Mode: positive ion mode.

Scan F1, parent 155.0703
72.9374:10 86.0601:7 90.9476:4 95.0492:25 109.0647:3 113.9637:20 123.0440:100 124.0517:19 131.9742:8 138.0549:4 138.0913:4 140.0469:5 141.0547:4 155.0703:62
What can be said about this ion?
Composition C8H11O3+; not identified further. Likely class: Phenols. tR 69 s.
Fragment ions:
  m/z 95.0492 C6H7O+ (C2H4O2 lost)
  m/z 123.0440 C7H7O2+ (CH4O lost)
  m/z 124.0517 C7H8O2+•
  m/z 155.0703 C8H11O3+ (precursor)

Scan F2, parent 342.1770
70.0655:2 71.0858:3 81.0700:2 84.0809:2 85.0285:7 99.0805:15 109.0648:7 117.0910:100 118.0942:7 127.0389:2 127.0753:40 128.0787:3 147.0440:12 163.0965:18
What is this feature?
C13H28NO9+; most likely C13H24O9 as [M+NH4]+. No structure assigned. Likely class: Fatty Acyls. tR 97 s.
Fragment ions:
  m/z 85.0285 C4H5O2+
  m/z 99.0805 C6H11O+
  m/z 109.0648 C7H9O+
  m/z 117.0910 C6H13O2+
  m/z 127.0753 C7H11O2+
  m/z 147.0440 C9H7O2+
  m/z 163.0965 C7H15O4+

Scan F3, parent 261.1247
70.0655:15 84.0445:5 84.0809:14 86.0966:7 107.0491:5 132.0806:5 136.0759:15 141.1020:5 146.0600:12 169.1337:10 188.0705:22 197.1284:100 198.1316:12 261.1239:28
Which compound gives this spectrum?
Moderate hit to cyclo(tyrosyl-prolyl), O=C1C(Cc2ccc(O)cc2)N=C(O)C2CCCN12; C14H16N2O3 as [M+H]+. The formula is firmer than the structure. Class: Organic acids and derivatives / Carboxylic acids and derivatives. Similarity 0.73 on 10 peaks. tR 82 s.
Fragment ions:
  m/z 70.0655 C4H8N+
  m/z 84.0445 C4H6NO+
  m/z 107.0491 C7H7O+
  m/z 136.0759 C8H10NO+
  m/z 141.1020 C7H13N2O+
  m/z 261.1239 C14H17N2O3+ (precursor)

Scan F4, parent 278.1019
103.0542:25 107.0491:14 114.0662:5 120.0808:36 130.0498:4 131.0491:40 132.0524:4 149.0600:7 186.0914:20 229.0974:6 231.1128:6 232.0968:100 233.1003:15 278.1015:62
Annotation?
Composition C14H16NO5+; not identified further. Likely class: Carboxylic acids and derivatives. tR 87 s.
Fragment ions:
  m/z 103.0542 C8H7+
  m/z 107.0491 C7H7O+
  m/z 120.0808 C8H10N+
  m/z 130.0498 C5H8NO3+
  m/z 131.0491 C9H7O+
  m/z 149.0600 C9H9O2+
  m/z 186.0914 C12H12NO+ (C2H4O4 lost)
  m/z 232.0968 C13H14NO3+ (CH2O2 lost)
  m/z 278.1015 C14H16NO5+ (precursor)

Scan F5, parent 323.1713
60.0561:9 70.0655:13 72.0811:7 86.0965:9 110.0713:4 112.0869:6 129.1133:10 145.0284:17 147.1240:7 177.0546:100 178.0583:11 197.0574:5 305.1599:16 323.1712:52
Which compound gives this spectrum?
C15H23N4O4+; most likely C15H22N4O4 as [M+H]+. No structure assigned. Likely class: Cinnamic acids and derivatives. tR 102 s.
Fragment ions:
  m/z 70.0655 C4H8N+
  m/z 72.0811 C4H10N+
  m/z 86.0965 C5H12N+
  m/z 112.0869 C5H10N3+
  m/z 129.1133 C5H13N4+
  m/z 145.0284 C9H5O2+
  m/z 147.1240 C5H15N4O+
  m/z 177.0546 C10H9O3+
  m/z 305.1599 C15H21N4O3+ (H2O lost)
  m/z 323.1712 C15H23N4O4+ (precursor)

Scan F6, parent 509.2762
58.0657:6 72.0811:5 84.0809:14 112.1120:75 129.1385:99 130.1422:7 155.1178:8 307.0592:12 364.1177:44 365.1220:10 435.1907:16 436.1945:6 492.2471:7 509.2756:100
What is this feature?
C28H37N4O5+; most likely C28H36N4O5 as [M+H]+. No structure assigned. tR 76 s.
Fragment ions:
  m/z 58.0657 C3H8N+
  m/z 72.0811 C4H10N+
  m/z 84.0809 C5H10N+
  m/z 112.1120 C7H14N+
  m/z 129.1385 C7H17N2+
  m/z 155.1178 C8H15N2O+
  m/z 307.0592 C18H11O5+
  m/z 364.1177 C21H18NO5+
  m/z 435.1907 C25H27N2O5+ (C3H10N2 lost)
  m/z 492.2471 C28H34N3O5+ (NH3 lost)
  m/z 509.2756 C28H37N4O5+ (precursor)

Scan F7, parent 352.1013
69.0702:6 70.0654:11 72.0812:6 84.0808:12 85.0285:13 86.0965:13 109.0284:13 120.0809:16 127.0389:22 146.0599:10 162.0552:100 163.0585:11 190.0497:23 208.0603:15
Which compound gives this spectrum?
Composition C16H18NO8+; not identified further. tR 70 s.
Fragment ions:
  m/z 69.0702 C5H9+
  m/z 70.0654 C4H8N+
  m/z 72.0812 C4H10N+
  m/z 84.0808 C5H10N+
  m/z 85.0285 C4H5O2+
  m/z 86.0965 C5H12N+
  m/z 109.0284 C6H5O2+
  m/z 120.0809 C8H10N+
  m/z 127.0389 C6H7O3+
  m/z 146.0599 C9H8NO+
  m/z 162.0552 C9H8NO2+
  m/z 190.0497 C10H8NO3+
  m/z 208.0603 C10H10NO4+

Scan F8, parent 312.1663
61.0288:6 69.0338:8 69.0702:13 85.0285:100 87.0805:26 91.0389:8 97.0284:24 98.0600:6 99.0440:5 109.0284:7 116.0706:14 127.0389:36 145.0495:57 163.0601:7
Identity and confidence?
C12H26NO8+; most likely C12H22O8 as [M+NH4]+. No structure assigned. tR 89 s.
Fragment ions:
  m/z 61.0288 C2H5O2+
  m/z 69.0338 C4H5O+
  m/z 69.0702 C5H9+
  m/z 85.0285 C4H5O2+
  m/z 87.0805 C5H11O+
  m/z 91.0389 C3H7O3+
  m/z 97.0284 C5H5O2+
  m/z 99.0440 C5H7O2+
  m/z 109.0284 C6H5O2+
  m/z 127.0389 C6H7O3+
  m/z 145.0495 C6H9O4+
  m/z 163.0601 C6H11O5+

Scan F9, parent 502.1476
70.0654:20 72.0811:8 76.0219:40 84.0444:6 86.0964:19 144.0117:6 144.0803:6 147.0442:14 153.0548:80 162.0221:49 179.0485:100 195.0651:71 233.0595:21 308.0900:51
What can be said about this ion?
C20H28N3O10S+; most likely C20H27N3O10S as [M+H]+. No structure assigned. Likely class: Carboxylic acids and derivatives. tR 74 s.
Fragment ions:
  m/z 70.0654 C4H8N+
  m/z 72.0811 C4H10N+
  m/z 76.0219 C2H6NS+
  m/z 84.0444 C4H6NO+
  m/z 86.0964 C5H12N+
  m/z 144.0117 C5H6NO2S+
  m/z 144.0803 C10H10N+
  m/z 147.0442 C9H7O2+
  m/z 153.0548 C8H9O3+
  m/z 162.0221 C5H8NO3S+
  m/z 195.0651 C10H11O4+

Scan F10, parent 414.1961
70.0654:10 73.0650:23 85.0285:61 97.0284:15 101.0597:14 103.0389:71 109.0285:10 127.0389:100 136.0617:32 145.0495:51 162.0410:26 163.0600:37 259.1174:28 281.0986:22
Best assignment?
C16H32NO11+; most likely C16H28O11 as [M+NH4]+. No structure assigned. tR 99 s.
Fragment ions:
  m/z 73.0650 C4H9O+
  m/z 85.0285 C4H5O2+
  m/z 97.0284 C5H5O2+
  m/z 101.0597 C5H9O2+
  m/z 103.0389 C4H7O3+
  m/z 109.0285 C6H5O2+
  m/z 127.0389 C6H7O3+
  m/z 145.0495 C6H9O4+
  m/z 163.0600 C6H11O5+

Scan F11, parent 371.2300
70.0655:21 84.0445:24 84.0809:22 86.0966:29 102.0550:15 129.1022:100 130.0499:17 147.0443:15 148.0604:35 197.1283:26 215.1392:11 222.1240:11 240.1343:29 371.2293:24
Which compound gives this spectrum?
Composition C17H31N4O5+; not identified further. tR 96 s.
Chance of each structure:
  Glu-Lys-Leu, CC(C)CC(NC(=O)C(CCCCN)NC(=O)C(N)CCC(=O)O)C(=O)O as [M+H-H2O]+, p=0.06
  CC(C)CC(NC(=O)C(CCCCN)NC(=O)C1CCC(=O)N1)C(=O)O as [M+H]+ (in silico), p=0.04
  Glu-Lys-Ile, CCC(C)C(NC(=O)C(CCCCN)NC(=O)C(N)CCC(=O)O)C(=O)O as [M+H-H2O]+, p=0.04
  none of these, p=0.86
Fragment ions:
  m/z 70.0655 C4H8N+
  m/z 84.0445 C4H6NO+
  m/z 84.0809 C5H10N+
  m/z 86.0966 C5H12N+
  m/z 102.0550 C4H8NO2+
  m/z 129.1022 C6H13N2O+
  m/z 130.0499 C5H8NO3+
  m/z 147.0443 C9H7O2+
  m/z 148.0604 C5H10NO4+
  m/z 197.1283 C10H17N2O2+
  m/z 215.1392 C10H19N2O3+
  m/z 222.1240 C11H16N3O2+
  m/z 240.1343 C11H18N3O3+
  m/z 371.2293 C17H31N4O5+ (precursor)

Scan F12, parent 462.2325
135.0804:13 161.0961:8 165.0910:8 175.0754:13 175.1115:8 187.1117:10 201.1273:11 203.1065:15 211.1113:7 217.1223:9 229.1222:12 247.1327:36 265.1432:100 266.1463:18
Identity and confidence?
C21H36NO10+; most likely C21H32O10 as [M+NH4]+. No structure assigned. Likely class: Prenol lipids. tR 90 s.
Chance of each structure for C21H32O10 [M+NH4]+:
  dihydrophaseic acid 4-O-glucoside, CC(C=CC1(O)C2(C)COC1(C)CC(OC1OC(CO)C(O)C(O)C1O)C2)=CC(=O)O, p=0.28
  CC1C2(OC3OC(CO)C(O)C(O)C3O)CC34CC(=O)OC3(CC(O)C4C)C1(C)CO2, p=0.05
  none of these, p=0.67
Fragment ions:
  m/z 135.0804 C9H11O+
  m/z 161.0961 C11H13O+
  m/z 165.0910 C10H13O2+
  m/z 175.0754 C11H11O2+
  m/z 175.1115 C12H15O+
  m/z 187.1117 C13H15O+
  m/z 201.1273 C14H17O+
  m/z 203.1065 C13H15O2+
  m/z 211.1113 C15H15O+
  m/z 217.1223 C14H17O2+
  m/z 229.1222 C15H17O2+
  m/z 247.1327 C15H19O3+
  m/z 265.1432 C15H21O4+

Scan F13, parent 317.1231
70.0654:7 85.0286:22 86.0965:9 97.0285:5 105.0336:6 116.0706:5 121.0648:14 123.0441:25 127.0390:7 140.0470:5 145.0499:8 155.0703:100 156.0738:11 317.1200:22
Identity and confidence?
C14H21O8+; most likely C14H20O8 as [M+H]+. No structure assigned. tR 71 s.
Fragment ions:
  m/z 85.0286 C4H5O2+
  m/z 97.0285 C5H5O2+
  m/z 105.0336 C7H5O+
  m/z 121.0648 C8H9O+
  m/z 123.0441 C7H7O2+
  m/z 127.0390 C6H7O3+
  m/z 145.0499 C6H9O4+
  m/z 155.0703 C8H11O3+
  m/z 317.1200 C14H21O8+ (precursor)

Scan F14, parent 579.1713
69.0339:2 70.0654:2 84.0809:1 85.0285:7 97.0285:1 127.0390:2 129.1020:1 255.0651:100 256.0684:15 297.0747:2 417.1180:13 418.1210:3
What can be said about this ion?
C27H31O14+; most likely C27H30O14 as [M+H]+. No structure assigned. tR 103 s.
Fragment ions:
  m/z 85.0285 C4H5O2+
  m/z 255.0651 C15H11O4+
  m/z 417.1180 C21H21O9+

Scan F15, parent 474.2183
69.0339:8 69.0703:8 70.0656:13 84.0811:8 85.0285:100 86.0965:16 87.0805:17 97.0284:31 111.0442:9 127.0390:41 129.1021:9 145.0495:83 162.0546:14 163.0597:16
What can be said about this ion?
C18H36NO13+; most likely C18H32O13 as [M+NH4]+. No structure assigned. Likely class: Fatty Acyls. tR 81 s.
Fragment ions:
  m/z 69.0339 C4H5O+
  m/z 69.0703 C5H9+
  m/z 85.0285 C4H5O2+
  m/z 87.0805 C5H11O+
  m/z 97.0284 C5H5O2+
  m/z 111.0442 C6H7O2+
  m/z 127.0390 C6H7O3+
  m/z 145.0495 C6H9O4+
  m/z 162.0546 C9H8NO2+
  m/z 163.0597 C6H11O5+

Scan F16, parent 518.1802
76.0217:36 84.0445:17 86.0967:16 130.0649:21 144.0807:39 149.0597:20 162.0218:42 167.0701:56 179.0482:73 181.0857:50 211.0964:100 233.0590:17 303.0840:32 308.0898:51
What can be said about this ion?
C21H32N3O10S+; most likely C21H31N3O10S as [M+H]+. No structure assigned. Likely class: Carboxylic acids and derivatives. tR 80 s.
Chance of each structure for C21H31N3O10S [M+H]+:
  COc1cc(C(CCO)SCC(NC(=O)CCC(N)C(=O)O)C(=O)NCC(=O)O)cc(OC)c1O (in silico), p=0.16
  COc1cc(C(SCC(NC(=O)CCC(N)C(=O)O)C(=O)NCC(=O)O)C(C)O)cc(OC)c1O (in silico), p=0.03
  none of these, p=0.81
Fragment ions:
  m/z 76.0217 C2H6NS+
  m/z 84.0445 C4H6NO+
  m/z 86.0967 C5H12N+
  m/z 130.0649 C9H8N+
  m/z 144.0807 C10H10N+
  m/z 149.0597 C9H9O2+
  m/z 162.0218 C5H8NO3S+
  m/z 167.0701 C9H11O3+
  m/z 181.0857 C10H13O3+
  m/z 211.0964 C11H15O4+
  m/z 308.0898 C10H18N3O6S+

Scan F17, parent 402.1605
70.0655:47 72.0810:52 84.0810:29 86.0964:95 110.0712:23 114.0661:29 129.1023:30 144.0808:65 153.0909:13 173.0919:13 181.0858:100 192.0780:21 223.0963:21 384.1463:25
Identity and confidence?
Ion C21H22F2N3O3+; neutral C21H21F2N3O3, RDBE 12; structure open. tR 81 s.
Fragment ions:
  m/z 70.0655 C4H8N+
  m/z 72.0810 C4H10N+
  m/z 84.0810 C5H10N+
  m/z 86.0964 C5H12N+
  m/z 110.0712 C5H8N3+
  m/z 114.0661 C4H8N3O+
  m/z 129.1023 C6H13N2O+
  m/z 144.0808 C10H10N+
  m/z 153.0909 C9H13O2+
  m/z 173.0919 C7H13N2O3+
  m/z 181.0858 C10H13O3+
  m/z 192.0780 C6H11FN3O3+
  m/z 223.0963 C10H13N3O3+•

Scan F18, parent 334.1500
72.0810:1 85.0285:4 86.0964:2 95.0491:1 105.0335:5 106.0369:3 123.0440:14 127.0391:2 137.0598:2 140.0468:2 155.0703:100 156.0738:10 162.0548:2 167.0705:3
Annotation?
C14H24NO8+; most likely C14H20O8 as [M+NH4]+. No structure assigned. Likely class: Organooxygen compounds. tR 70 s.
Fragment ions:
  m/z 105.0335 C7H5O+
  m/z 123.0440 C7H7O2+
  m/z 155.0703 C8H11O3+

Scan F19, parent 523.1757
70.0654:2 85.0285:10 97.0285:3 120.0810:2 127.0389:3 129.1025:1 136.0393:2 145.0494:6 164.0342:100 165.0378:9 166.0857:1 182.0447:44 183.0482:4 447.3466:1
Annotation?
DIBOA + O-Hex-Hex, O=C1C(OC2OC(CO)C(OC3OC(CO)C(O)C(O)C3O)C(O)C2O)Oc2ccccc2N1O or a close isomer (C20H27NO14, [M+NH4]+). Likely class: Benzoxazines. tR 89 s.
Chance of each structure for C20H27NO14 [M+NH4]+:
  DIBOA + O-Hex-Hex, O=C1C(OC2OC(CO)C(OC3OC(CO)C(O)C(O)C3O)C(O)C2O)Oc2ccccc2N1O, p=0.18
  O=C1C(OC2OC(COC3OC(CO)C(O)C(O)C3O)C(O)C(O)C2O)Oc2ccccc2N1O (in silico), p=0.03
  none of these, p=0.79
Fragment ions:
  m/z 85.0285 C4H5O2+
  m/z 145.0494 C6H9O4+
  m/z 164.0342 C8H6NO3+
  m/z 182.0447 C8H8NO4+

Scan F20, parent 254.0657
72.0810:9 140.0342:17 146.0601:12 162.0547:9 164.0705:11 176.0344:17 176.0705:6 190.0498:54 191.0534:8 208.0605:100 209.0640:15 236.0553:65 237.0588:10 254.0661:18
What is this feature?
C11H12NO6+; most likely C11H11NO6 as [M+H]+. No structure assigned. tR 96 s.
Fragment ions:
  m/z 140.0342 C6H6NO3+
  m/z 146.0601 C9H8NO+
  m/z 162.0547 C9H8NO2+ (C2H4O4 lost)
  m/z 164.0705 C9H10NO2+ (C2H2O4 lost)
  m/z 176.0344 C9H6NO3+ (C2H6O3 lost)
  m/z 176.0705 C10H10NO2+ (CH2O4 lost)
  m/z 190.0498 C10H8NO3+ (CH2O2 + H2O lost)
  m/z 208.0605 C10H10NO4+ (CH2O2 lost)
  m/z 236.0553 C11H10NO5+ (H2O lost)
  m/z 254.0661 C11H12NO6+ (precursor)

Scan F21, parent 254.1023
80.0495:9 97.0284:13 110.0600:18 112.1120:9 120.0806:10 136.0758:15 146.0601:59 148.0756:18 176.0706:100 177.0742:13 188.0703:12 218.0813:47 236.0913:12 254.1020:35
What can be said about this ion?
Composition C12H16NO5+; not identified further. tR 74 s.
Fragment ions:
  m/z 80.0495 C5H6N+
  m/z 97.0284 C5H5O2+
  m/z 110.0600 C6H8NO+
  m/z 120.0806 C8H10N+
  m/z 136.0758 C8H10NO+
  m/z 146.0601 C9H8NO+
  m/z 148.0756 C9H10NO+
  m/z 176.0706 C10H10NO2+ (C2H6O3 lost)
  m/z 188.0703 C11H10NO2+ (CH6O3 lost)
  m/z 218.0813 C12H12NO3+ (2 H2O lost)
  m/z 236.0913 C12H14NO4+ (H2O lost)
  m/z 254.1020 C12H16NO5+ (precursor)

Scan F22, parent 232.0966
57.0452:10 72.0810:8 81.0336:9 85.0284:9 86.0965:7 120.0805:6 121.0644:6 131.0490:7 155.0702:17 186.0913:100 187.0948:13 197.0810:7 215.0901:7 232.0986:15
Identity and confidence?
Ion formula probably C13H14NO3+. tR 91 s.
Fragment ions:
  m/z 81.0336 C5H5O+
  m/z 85.0284 C4H5O2+
  m/z 120.0805 C8H10N+
  m/z 121.0644 C8H9O+
  m/z 131.0490 C9H7O+
  m/z 155.0702 C8H11O3+ (C5H3N lost)
  m/z 186.0913 C12H12NO+ (CH2O2 lost)
  m/z 232.0986 C13H14NO3+ (precursor)

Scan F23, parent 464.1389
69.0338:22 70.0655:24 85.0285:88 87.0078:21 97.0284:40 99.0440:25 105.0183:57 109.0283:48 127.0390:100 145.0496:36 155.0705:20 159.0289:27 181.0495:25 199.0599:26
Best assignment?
Composition C18H26NO13+; not identified further. Likely class: Tannins. tR 102 s.
Fragment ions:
  m/z 69.0338 C4H5O+
  m/z 85.0285 C4H5O2+
  m/z 87.0078 C3H3O3+
  m/z 97.0284 C5H5O2+
  m/z 99.0440 C5H7O2+
  m/z 105.0183 C3H5O4+
  m/z 109.0283 C6H5O2+
  m/z 127.0390 C6H7O3+
  m/z 145.0496 C6H9O4+
  m/z 155.0705 C8H11O3+
  m/z 159.0289 C6H7O5+
  m/z 181.0495 C9H9O4+
  m/z 199.0599 C9H11O5+

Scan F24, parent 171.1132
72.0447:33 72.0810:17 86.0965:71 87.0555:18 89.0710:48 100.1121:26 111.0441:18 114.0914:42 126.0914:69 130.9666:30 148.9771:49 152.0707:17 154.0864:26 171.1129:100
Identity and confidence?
C8H15N2O2+; most likely C8H14N2O2 as [M+H]+. No structure assigned. tR 68 s.
Chance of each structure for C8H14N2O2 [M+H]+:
  3-(2-methylpropyl)piperazine-2,5-dione, CC(C)CC1NC(=O)CNC1=O, p=0.07
  CCC(C)C1NC(=O)CNC1=O, p=0.03
  none of these, p=0.90
Fragment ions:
  m/z 72.0447 C3H6NO+ (C5H9NO lost)
  m/z 72.0810 C4H10N+ (C4H5NO2 lost)
  m/z 86.0965 C5H12N+ (C3H3NO2 lost)
  m/z 87.0555 C3H7N2O+ (C5H8O lost)
  m/z 89.0710 C3H9N2O+ (C5H6O lost)
  m/z 100.1121 C6H14N+ (C2HNO2 lost)
  m/z 111.0441 C6H7O2+ (C2H8N2 lost)
  m/z 114.0914 C6H12NO+ (C2H3NO lost)
  m/z 126.0914 C7H12NO+ (CH3NO lost)
  m/z 154.0864 C8H12NO2+ (NH3 lost)
  m/z 171.1129 C8H15N2O2+ (precursor)

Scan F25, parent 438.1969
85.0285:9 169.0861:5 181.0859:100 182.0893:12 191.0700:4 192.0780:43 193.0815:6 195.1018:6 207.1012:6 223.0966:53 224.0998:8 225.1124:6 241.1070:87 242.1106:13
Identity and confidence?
C18H32NO11+; most likely C18H28O11 as [M+NH4]+. No structure assigned. tR 86 s.
Chance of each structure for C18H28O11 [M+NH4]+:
  COc1cc(C(O)C(CO)OC2OC(CO)C(O)C(O)C2O)cc(OC)c1OC, p=0.16
  COc1cc(C(O)C(O)COC2OC(CO)C(O)C(O)C2O)cc(OC)c1OC (in silico), p=0.04
  none of these, p=0.80
Fragment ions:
  m/z 85.0285 C4H5O2+
  m/z 169.0861 C9H13O3+
  m/z 181.0859 C10H13O3+
  m/z 192.0780 C11H12O3+•
  m/z 195.1018 C11H15O3+
  m/z 207.1012 C12H15O3+
  m/z 223.0966 C12H15O4+
  m/z 225.1124 C12H17O4+
  m/z 241.1070 C12H17O5+

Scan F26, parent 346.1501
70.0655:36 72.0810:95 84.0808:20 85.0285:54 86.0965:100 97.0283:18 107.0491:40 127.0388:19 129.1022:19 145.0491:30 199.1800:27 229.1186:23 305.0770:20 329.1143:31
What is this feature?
Composition C15H24NO8+; not identified further. tR 85 s.
Fragment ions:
  m/z 85.0285 C4H5O2+
  m/z 97.0283 C5H5O2+
  m/z 107.0491 C7H7O+
  m/z 127.0388 C6H7O3+
  m/z 145.0491 C6H9O4+

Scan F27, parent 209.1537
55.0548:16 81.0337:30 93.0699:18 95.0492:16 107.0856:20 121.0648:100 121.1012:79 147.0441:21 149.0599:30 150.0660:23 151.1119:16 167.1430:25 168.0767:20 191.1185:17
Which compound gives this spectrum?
Composition C13H21O2+; not identified further. tR 101 s.
Fragment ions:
  m/z 55.0548 C4H7+
  m/z 81.0337 C5H5O+
  m/z 93.0699 C7H9+
  m/z 95.0492 C6H7O+
  m/z 107.0856 C8H11+
  m/z 121.0648 C8H9O+ (C5H12O lost)
  m/z 121.1012 C9H13+ (C4H8O2 lost)
  m/z 151.1119 C10H15O+ (C3H6O lost)
  m/z 167.1430 C11H19O+ (C2H2O lost)

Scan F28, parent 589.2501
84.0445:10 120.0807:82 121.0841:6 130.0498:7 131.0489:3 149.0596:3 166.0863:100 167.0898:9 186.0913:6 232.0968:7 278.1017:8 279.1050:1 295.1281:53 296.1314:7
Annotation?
Composition C28H37N4O10+; not identified further. Likely class: Carboxylic acids and derivatives. tR 87 s.
Fragment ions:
  m/z 84.0445 C4H6NO+
  m/z 120.0807 C8H10N+
  m/z 130.0498 C5H8NO3+
  m/z 166.0863 C9H12NO2+
  m/z 186.0913 C12H12NO+
  m/z 232.0968 C13H14NO3+
  m/z 278.1017 C14H16NO5+
  m/z 295.1281 C14H19N2O5+

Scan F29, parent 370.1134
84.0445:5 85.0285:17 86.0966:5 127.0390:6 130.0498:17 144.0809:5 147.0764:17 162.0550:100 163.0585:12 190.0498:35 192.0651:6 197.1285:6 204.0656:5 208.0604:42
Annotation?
C16H20NO9+; most likely C16H19NO9 as [M+H]+. No structure assigned. tR 76 s.
Chance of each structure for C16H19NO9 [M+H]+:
  7-hydroxy-2-oxindole-3-acetic acid beta-glucoside, O=C(O)CC1C(=O)Nc2c(OC3OC(CO)C(O)C(O)C3O)cccc21, p=0.14
  none of these, p=0.86
Fragment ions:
  m/z 84.0445 C4H6NO+
  m/z 85.0285 C4H5O2+
  m/z 86.0966 C5H12N+
  m/z 127.0390 C6H7O3+
  m/z 130.0498 C5H8NO3+
  m/z 144.0809 C10H10N+
  m/z 162.0550 C9H8NO2+
  m/z 190.0498 C10H8NO3+
  m/z 192.0651 C10H10NO3+
  m/z 204.0656 C11H10NO3+
  m/z 208.0604 C10H10NO4+

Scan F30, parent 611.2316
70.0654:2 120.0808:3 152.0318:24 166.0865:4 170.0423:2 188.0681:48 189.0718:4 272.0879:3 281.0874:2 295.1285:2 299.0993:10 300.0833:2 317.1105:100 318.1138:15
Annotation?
Composition C28H36N4NaO10+; not identified further. Likely class: Carboxylic acids and derivatives. tR 88 s.
Fragment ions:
  m/z 152.0318 C5H7NNaO3+
  m/z 188.0681 C9H11NNaO2+

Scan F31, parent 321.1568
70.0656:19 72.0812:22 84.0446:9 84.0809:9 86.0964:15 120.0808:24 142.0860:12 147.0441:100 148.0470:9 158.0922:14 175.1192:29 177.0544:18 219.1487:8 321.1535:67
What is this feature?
C15H21N4O4+; most likely C15H20N4O4 as [M+H]+. No structure assigned. Likely class: Carboxylic acids and derivatives. tR 85 s.
Chance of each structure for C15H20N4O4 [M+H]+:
  N=C(N)NCCCC(NC(=O)C=Cc1ccc(O)cc1)C(=O)O (in silico), p=0.13
  none of these, p=0.87
Fragment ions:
  m/z 70.0656 C4H8N+
  m/z 72.0812 C4H10N+
  m/z 84.0446 C4H6NO+
  m/z 84.0809 C5H10N+
  m/z 86.0964 C5H12N+
  m/z 120.0808 C8H10N+
  m/z 142.0860 C7H12NO2+
  m/z 147.0441 C9H7O2+
  m/z 158.0922 C6H12N3O2+
  m/z 175.1192 C6H15N4O2+
  m/z 177.0544 C10H9O3+
  m/z 219.1487 C13H19N2O+
  m/z 321.1535 C15H21N4O4+ (precursor)

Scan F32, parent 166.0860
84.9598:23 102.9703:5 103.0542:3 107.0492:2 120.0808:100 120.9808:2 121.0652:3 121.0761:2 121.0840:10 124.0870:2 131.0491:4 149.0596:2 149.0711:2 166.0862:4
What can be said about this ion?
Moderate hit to Phenylalanine, NC(Cc1ccccc1)C(=O)O; C9H11NO2 as [M+H]+. The formula is firmer than the structure. (Carboxylic acids and derivatives). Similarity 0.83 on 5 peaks. Co-elutes with F28, which gives this ion as a fragment: possibly formed in the source. tR 87 s.
Fragment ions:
  m/z 103.0542 C8H7+ (CH5NO2 lost)
  m/z 107.0492 C7H7O+ (C2H5NO lost)
  m/z 120.0808 C8H10N+ (CH2O2 lost)
  m/z 131.0491 C9H7O+ (H2O + NH3 lost)
  m/z 149.0596 C9H9O2+ (NH3 lost)
  m/z 166.0862 C9H12NO2+ (precursor)

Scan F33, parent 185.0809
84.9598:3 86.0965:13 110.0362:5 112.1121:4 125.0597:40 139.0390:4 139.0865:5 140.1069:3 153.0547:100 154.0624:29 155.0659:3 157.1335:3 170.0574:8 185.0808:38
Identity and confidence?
3,4,5-Trimethoxyphenol, C9H12O4, [M+H]+, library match (level 2). SMILES COc1cc(O)cc(OC)c1OC. Belongs to Benzenoids / Phenols. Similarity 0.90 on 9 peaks. tR 102 s.
Fragment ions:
  m/z 125.0597 C7H9O2+ (C2H4O2 lost)
  m/z 139.0390 C7H7O3+ (C2H6O lost)
  m/z 153.0547 C8H9O3+ (CH4O lost)
  m/z 154.0624 C8H10O3+•
  m/z 185.0808 C9H13O4+ (precursor)

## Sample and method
Organism or sample type: Mus musculus
Acquired on: Q Exactive
Study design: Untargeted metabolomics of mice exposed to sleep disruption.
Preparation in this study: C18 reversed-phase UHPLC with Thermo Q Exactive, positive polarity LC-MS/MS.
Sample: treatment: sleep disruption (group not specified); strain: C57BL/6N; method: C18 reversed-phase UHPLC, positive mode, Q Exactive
Data set: ONR MouseStudy
Tags: Sleep disruption
Repository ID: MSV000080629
